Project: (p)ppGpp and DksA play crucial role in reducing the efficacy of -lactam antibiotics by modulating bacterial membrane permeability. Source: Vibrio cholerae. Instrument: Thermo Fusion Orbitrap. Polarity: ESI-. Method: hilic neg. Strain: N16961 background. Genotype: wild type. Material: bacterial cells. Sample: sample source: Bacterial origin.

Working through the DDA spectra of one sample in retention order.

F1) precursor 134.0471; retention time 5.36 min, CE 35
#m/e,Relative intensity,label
134.0467,999,precursor
107.0357,455,C4H3N4- (loss of HCN)
65.0141,158,C3HN2- (loss of C2H3N3)
104.1337,123,
69.0120,113,
Call: Likely formula C5H5N5 ([M-H]-, ion C5H4N5-).
Structure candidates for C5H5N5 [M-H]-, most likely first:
Adenine, Nc1nc[nH]c2ncnc1-2, p=0.49
other, p=0.51

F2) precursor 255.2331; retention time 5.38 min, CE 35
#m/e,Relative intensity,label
255.2326,999,precursor
59.0135,246,C2H3O2- (loss of C14H28)
219.8451,73,
234.1736,23,
123.9336,20,
238.7864,20,
117.0191,18,
Call: Ion formula C16H31O2-; adduct and structure open.

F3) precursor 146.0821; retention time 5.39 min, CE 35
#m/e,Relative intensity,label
57.0343,999,C3H5O- (loss of C3H7NO2)
146.0820,969,precursor
59.0134,765,C2H3O2- (loss of C4H9NO)
128.0712,382,C6H10NO2- (loss of H2O)
61.9879,264,
75.0674,193,
Call: Ion formula C6H12NO3-; adduct and structure open.

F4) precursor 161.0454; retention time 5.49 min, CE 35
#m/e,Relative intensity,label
85.0289,999,C4H5O2- (loss of C2H4O3)
71.0134,637,C3H3O2- (loss of C3H6O3)
59.0134,379,C2H3O2- (loss of C4H6O3)
86.0468,333,
69.0561,314,
69.0717,275,
75.9130,260,
Call: Ion formula C6H9O5-; adduct and structure open.

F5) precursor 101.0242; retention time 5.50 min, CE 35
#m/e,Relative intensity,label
59.0135,999,C2H3O2- (loss of C2H2O)
58.9231,106,
77.9305,103,
84.0551,99,
Call: Ion formula C4H5O3-; adduct and structure open. May be an in-source fragment.

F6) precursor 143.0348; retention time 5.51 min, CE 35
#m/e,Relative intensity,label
59.0135,999,C2H3O2- (loss of C4H4O2)
Call: Ion formula C6H7O4-; adduct and structure open. Another ion of the same compound would help confirm this.

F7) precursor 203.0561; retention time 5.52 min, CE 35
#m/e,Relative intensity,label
59.0135,999,C2H3O2- (loss of C6H8O4)
174.9918,496,
143.1070,433,
141.0554,255,C7H9O3- (loss of CH2O3)
97.0655,241,C6H9O- (loss of C2H2O5)
131.0345,207,C5H7O4- (loss of C3H4O2)
185.0447,118,C8H9O5- (loss of H2O)
75.1097,106,
Call: Ion formula C8H11O6-; adduct and structure open.

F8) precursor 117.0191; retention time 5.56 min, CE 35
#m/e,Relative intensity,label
73.0291,999,C3H5O2- (loss of CO2)
117.0188,115,precursor
59.0134,84,C2H3O2- (loss of C2H2O2)
99.0082,83,C4H3O3- (loss of H2O)
99.9254,27,
79.0647,23,
89.9170,20,
Call: Ion formula C4H5O4-; adduct and structure open.

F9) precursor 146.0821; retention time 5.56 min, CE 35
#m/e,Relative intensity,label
59.0135,999,C2H3O2- (loss of C4H9NO)
57.0342,706,C3H5O- (loss of C3H7NO2)
146.0819,335,precursor
128.0712,286,C6H10NO2- (loss of H2O)
129.0187,204,
50.9316,192,
102.0554,153,C4H8NO2- (loss of C2H4O)
120.0398,139,
85.0289,128,C4H5O2- (loss of C2H7NO)
50.0494,124,
Call: Ion formula C6H12NO3-; adduct and structure open.

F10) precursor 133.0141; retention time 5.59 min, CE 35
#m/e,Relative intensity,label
71.0135,999,C3H3O2- (loss of CH2O3)
115.0033,929,C4H3O4- (loss of H2O)
72.9928,262,C2HO3- (loss of C2H4O2)
133.0138,187,precursor
89.0240,83,C3H5O3- (loss of CO2)
59.0135,49,C2H3O2- (loss of C2H2O3)
Call: Ion formula C4H5O5-; adduct and structure open. Likely class: Hydroxy acids and derivatives.

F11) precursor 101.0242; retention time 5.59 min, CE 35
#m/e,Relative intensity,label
59.0135,999,C2H3O2- (loss of C2H2O)
60.0167,212,
57.0341,169,C3H5O- (loss of CO2)
Call: Ion formula C4H5O3-; adduct and structure open.

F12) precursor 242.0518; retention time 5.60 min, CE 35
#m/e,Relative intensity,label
61.9880,999,
59.0135,203,C2H3O2- (loss of C4H9NO7)
92.9275,37,
184.8878,28,
95.0457,25,
76.0388,22,
Call: Ion formula C6H12NO9-; adduct and structure open.

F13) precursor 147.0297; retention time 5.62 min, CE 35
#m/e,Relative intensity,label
129.0189,999,C5H5O4- (loss of H2O)
85.0291,633,C4H5O2- (loss of CH2O3)
57.0342,571,C3H5O- (loss of C2H2O4)
103.0396,392,C4H7O3- (loss of CO2)
101.0240,351,C4H5O3- (loss of CH2O2)
147.0293,110,precursor
59.0134,42,
127.8459,29,
92.9347,26,
Call: [M-H]-, C5H8O5, O=C(O)CCC(O)C(=O)O, 2-Hydroxyglutaric acid [level 2] The isomer 3-Hydroxyglutaric acid (O=C(O)CC(O)CC(=O)O) fits about as well.

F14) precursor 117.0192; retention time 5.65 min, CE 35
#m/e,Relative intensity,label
73.0292,999,C3H5O2- (loss of CO2)
117.0187,156,precursor
99.9253,99,
59.0134,97,C2H3O2- (loss of C2H2O2)
75.0083,59,C2H3O3- (loss of C2H2O)
Call: Ion formula C4H5O4-; adduct and structure open.

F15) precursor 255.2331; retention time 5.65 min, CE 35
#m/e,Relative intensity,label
255.2326,999,precursor
59.0135,577,C2H3O2- (loss of C14H28)
170.9696,28,
152.9589,27,
156.9902,25,
115.1270,20,
52.0693,18,
Call: Likely formula C16H32O2 ([M-H]-, ion C16H31O2-). Likely class: Fatty Acyls.
Structure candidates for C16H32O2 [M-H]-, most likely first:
Palmitic acid, CCCCCCCCCCCCCCCC(=O)O, p=0.30
Tetradecyl acetate, CCCCCCCCCCCCCCOC(C)=O, p=0.07
other, p=0.63

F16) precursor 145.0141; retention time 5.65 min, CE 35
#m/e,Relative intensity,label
101.0240,999,C4H5O3- (loss of CO2)
59.0135,912,C2H3O2- (loss of C3H2O3)
57.0342,511,C3H5O- (loss of C2O4)
73.0290,174,C3H5O2- (loss of C2O3)
92.9951,121,
86.0508,120,
107.9132,108,
111.0448,107,
55.0187,106,C3H3O- (loss of C2H2O4)
50.9716,106,
68.9174,99,
87.0928,99,
Call: Likely formula C5H6O5 ([M-H]-, ion C5H5O5-).
Structure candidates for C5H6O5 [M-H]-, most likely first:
Alpha-ketoglutaric acid, O=C(O)CCC(=O)C(=O)O, p=0.48
Acetonedicarboxylic acid, O=C(O)CC(=O)CC(=O)O, p=0.20
other, p=0.32

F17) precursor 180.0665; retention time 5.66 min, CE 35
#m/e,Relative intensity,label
59.0135,999,C2H3O2- (loss of C7H7NO)
163.0392,214,C9H7O3- (loss of NH3)
180.0658,196,precursor
119.0497,195,C8H7O- (loss of CH3NO2)
160.0323,110,
72.0087,109,C2H2NO2- (loss of C7H8O)
96.0386,106,
60.0168,106,
97.0866,95,
50.9041,91,
Call: Likely formula C9H11NO3 ([M-H]-, ion C9H10NO3-).
Structure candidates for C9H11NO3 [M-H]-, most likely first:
Tyrosine, NC(Cc1ccc(O)cc1)C(=O)O, p=0.21
3-Amino-3-(4-hydroxyphenyl)propionic acid, NC(CC(=O)O)c1ccc(O)cc1, p=0.13
other, p=0.66

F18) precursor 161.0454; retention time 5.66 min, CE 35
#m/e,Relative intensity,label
101.0238,999,C4H5O3- (loss of C2H4O2)
71.0133,725,C3H3O2- (loss of C3H6O3)
118.9428,672,
Call: Ion formula C6H9O5-; adduct and structure open.

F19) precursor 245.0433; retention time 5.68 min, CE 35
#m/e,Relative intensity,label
78.9587,999,O3P- (loss of C6H14O5)
152.9953,732,C3H6O5P- (loss of C3H8O3)
245.0432,410,precursor
59.0135,376,C2H3O2- (loss of C4H11O6P)
171.0061,276,C3H8O6P- (loss of C3H6O2)
96.9690,126,H2O4P- (loss of C6H12O4)
72.9926,106,C2HO3- (loss of C4H13O5P)
170.9699,84,C2H4O7P- (loss of C4H10O)
166.9830,83,
146.1565,51,
104.0619,44,
120.1032,44,
53.0506,42,
Call: Ion formula C6H14O8P-; adduct and structure open.

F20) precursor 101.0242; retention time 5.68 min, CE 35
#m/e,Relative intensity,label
59.0135,999,C2H3O2- (loss of C2H2O)
57.0342,123,C3H5O- (loss of CO2)
73.0294,97,C3H5O2- (loss of CO)
95.8701,94,
54.9346,80,
Call: Ion formula C4H5O3-; adduct and structure open.

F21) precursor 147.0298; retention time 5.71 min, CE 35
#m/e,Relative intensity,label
129.0188,999,C5H5O4- (loss of H2O)
85.0291,659,C4H5O2- (loss of CH2O3)
101.0239,624,C4H5O3- (loss of CH2O2)
57.0341,537,C3H5O- (loss of C2H2O4)
103.0395,397,C4H7O3- (loss of CO2)
69.9942,157,
96.1221,146,
83.8982,146,
Call: Level 2: 2-Hydroxyglutaric acid | C5H8O5 | [M-H]- | O=C(O)CCC(O)C(=O)O The isomer 3-Hydroxyglutaric acid (O=C(O)CC(O)CC(=O)O) fits about as well. Belongs to Organic acids and derivatives > Hydroxy acids and derivatives.

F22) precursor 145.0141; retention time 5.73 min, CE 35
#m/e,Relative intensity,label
101.0240,999,C4H5O3- (loss of CO2)
59.0135,471,C2H3O2- (loss of C3H2O3)
73.0290,99,C3H5O2- (loss of C2O3)
132.1587,56,
83.0494,50,
109.0647,48,
Call: Likely formula C5H6O5 ([M-H]-, ion C5H5O5-).
Structure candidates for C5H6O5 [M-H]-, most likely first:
Alpha-ketoglutaric acid, O=C(O)CCC(=O)C(=O)O, p=0.48
Acetonedicarboxylic acid, O=C(O)CC(=O)CC(=O)O, p=0.20
other, p=0.32

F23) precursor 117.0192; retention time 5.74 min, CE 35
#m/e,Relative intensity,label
73.0291,999,C3H5O2- (loss of CO2)
59.0133,128,C2H3O2- (loss of C2H2O2)
99.9253,86,
117.0188,83,precursor
75.0083,60,C2H3O3- (loss of C2H2O)
99.0083,54,C4H3O3- (loss of H2O)
71.8864,48,
91.9403,46,
Call: Ion formula C4H5O4-; adduct and structure open.

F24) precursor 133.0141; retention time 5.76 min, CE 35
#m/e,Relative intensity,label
71.0135,999,C3H3O2- (loss of CH2O3)
115.0033,980,C4H3O4- (loss of H2O)
72.9928,269,C2HO3- (loss of C2H4O2)
133.0138,219,precursor
89.0240,80,C3H5O3- (loss of CO2)
59.0135,39,
Call: Ion formula C4H5O5-; adduct and structure open. Likely class: Hydroxy acids and derivatives.

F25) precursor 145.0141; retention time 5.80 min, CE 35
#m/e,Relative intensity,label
59.0135,999,C2H3O2- (loss of C3H2O3)
101.0237,462,C4H5O3- (loss of CO2)
57.0341,298,C3H5O- (loss of C2O4)
83.0496,145,
118.9967,128,
86.9838,117,
Call: Likely formula C5H6O5 ([M-H]-, ion C5H5O5-).
Structure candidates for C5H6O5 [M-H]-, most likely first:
Alpha-ketoglutaric acid, O=C(O)CCC(=O)C(=O)O, p=0.48
Acetonedicarboxylic acid, O=C(O)CC(=O)CC(=O)O, p=0.20
other, p=0.32

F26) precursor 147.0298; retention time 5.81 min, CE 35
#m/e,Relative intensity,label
129.0188,999,C5H5O4- (loss of H2O)
61.9879,788,
103.0394,665,C4H7O3- (loss of CO2)
85.0290,630,C4H5O2- (loss of CH2O3)
Call: Ion formula C5H7O5-; adduct and structure open. Likely class: Hydroxy acids and derivatives.

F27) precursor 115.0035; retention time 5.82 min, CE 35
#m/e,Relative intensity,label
71.0135,999,C3H3O2- (loss of CO2)
115.0033,200,precursor
71.0498,193,
74.0923,106,
54.0454,99,
Call: Likely formula C4H4O4 ([M-H]-, ion C4H3O4-).
Structure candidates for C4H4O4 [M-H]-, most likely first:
Fumaric acid, O=C(O)C=CC(=O)O, p=0.16
3-hydroxy-4-oxobut-2-enoic acid, O=CC(O)=CC(=O)O, p=0.04
other, p=0.80

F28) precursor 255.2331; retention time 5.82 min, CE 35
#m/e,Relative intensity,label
255.2327,999,precursor
59.0135,853,C2H3O2- (loss of C14H28)
156.9901,30,
145.1729,28,
182.9617,27,
129.9058,27,
130.9371,25,
85.9564,23,
98.8655,23,
59.9904,22,
Call: Likely formula C16H32O2 ([M-H]-, ion C16H31O2-).
Structure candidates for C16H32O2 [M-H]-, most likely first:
Tetradecyl acetate, CCCCCCCCCCCCCCOC(C)=O, p=0.15
tetradecan-2-yl acetate, CCCCCCCCCCCCC(C)OC(C)=O, p=0.04
tetradecan-7-yl acetate, CCCCCCCC(CCCCCC)OC(C)=O, p=0.03
other, p=0.78

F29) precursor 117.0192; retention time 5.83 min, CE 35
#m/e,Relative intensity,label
73.0291,999,C3H5O2- (loss of CO2)
59.0133,206,C2H3O2- (loss of C2H2O2)
99.9252,194,
99.0086,92,C4H3O3- (loss of H2O)
117.0187,90,precursor
74.8992,61,
Call: Ion formula C4H5O4-; adduct and structure open.

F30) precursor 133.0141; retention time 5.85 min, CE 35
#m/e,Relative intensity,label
71.0135,999,C3H3O2- (loss of CH2O3)
115.0033,959,C4H3O4- (loss of H2O)
72.9928,254,C2HO3- (loss of C2H4O2)
133.0138,208,precursor
89.0240,85,C3H5O3- (loss of CO2)
59.0135,53,C2H3O2- (loss of C2H2O3)
Call: Ion formula C4H5O5-; adduct and structure open. Likely class: Hydroxy acids and derivatives.
